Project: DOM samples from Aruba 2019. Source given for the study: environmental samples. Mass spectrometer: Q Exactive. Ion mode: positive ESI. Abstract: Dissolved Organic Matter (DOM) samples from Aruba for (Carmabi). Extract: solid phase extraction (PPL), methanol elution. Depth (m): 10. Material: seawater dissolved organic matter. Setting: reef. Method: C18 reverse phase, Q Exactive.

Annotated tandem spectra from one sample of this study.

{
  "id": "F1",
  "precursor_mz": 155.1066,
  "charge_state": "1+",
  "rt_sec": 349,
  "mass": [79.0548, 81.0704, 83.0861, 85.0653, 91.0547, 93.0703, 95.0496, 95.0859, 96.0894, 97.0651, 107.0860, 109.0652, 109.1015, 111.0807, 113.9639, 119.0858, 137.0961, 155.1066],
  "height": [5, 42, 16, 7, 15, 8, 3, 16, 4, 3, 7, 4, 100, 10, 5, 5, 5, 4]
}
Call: Fragment formulas: 109.1015 C8H13+, 95.0859 C7H11+, 81.0704 C6H9+. The ion is C9H15O2+.

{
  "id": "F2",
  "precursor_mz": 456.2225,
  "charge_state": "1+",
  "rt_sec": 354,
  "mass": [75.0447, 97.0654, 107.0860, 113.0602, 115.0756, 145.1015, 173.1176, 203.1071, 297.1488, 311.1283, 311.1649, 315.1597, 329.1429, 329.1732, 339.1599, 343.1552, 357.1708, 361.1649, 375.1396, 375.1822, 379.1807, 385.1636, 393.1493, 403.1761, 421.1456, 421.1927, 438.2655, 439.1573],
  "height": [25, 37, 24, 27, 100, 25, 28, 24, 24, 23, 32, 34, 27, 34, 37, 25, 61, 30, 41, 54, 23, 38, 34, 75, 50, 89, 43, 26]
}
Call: Peaks explained: 403.1761 C22H27O7+, 357.1708 C21H25O5+, 115.0756 C6H11O2+. C22H34NO9+; most likely C22H30O9 as [M+NH4]+. No structure assigned.

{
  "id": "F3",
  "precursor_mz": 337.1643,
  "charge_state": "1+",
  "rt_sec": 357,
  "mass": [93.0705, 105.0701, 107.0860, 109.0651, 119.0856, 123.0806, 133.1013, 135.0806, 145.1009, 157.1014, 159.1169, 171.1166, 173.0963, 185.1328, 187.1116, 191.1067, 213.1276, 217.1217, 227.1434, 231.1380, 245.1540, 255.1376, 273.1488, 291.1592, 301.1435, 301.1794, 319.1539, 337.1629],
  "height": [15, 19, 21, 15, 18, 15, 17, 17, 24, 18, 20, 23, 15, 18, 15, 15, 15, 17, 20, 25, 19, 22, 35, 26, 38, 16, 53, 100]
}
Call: Unknown.

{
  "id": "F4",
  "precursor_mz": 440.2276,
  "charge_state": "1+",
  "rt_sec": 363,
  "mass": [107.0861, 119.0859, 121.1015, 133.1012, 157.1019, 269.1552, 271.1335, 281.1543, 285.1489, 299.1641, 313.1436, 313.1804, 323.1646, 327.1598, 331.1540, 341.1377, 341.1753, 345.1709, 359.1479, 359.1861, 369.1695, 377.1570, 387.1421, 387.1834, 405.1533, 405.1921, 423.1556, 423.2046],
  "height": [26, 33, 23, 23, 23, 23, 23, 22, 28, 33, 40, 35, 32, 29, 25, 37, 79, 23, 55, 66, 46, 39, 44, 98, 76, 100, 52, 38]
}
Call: Assigned ions: 405.1921 C22H29O7+, 359.1861 C21H27O5+, 341.1753 C21H25O4+. C22H34NO8+; most likely C22H30O8 as [M+NH4]+. No structure assigned.

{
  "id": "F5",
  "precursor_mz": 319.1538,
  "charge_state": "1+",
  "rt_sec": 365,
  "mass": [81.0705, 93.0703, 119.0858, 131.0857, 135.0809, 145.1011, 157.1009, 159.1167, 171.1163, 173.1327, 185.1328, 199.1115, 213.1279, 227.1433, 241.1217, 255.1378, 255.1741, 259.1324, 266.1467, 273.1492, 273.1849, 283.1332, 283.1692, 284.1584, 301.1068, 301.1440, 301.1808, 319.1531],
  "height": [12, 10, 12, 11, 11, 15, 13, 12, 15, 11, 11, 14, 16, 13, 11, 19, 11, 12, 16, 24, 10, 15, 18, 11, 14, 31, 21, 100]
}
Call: The ion is C18H23O5+. May be an in-source fragment.
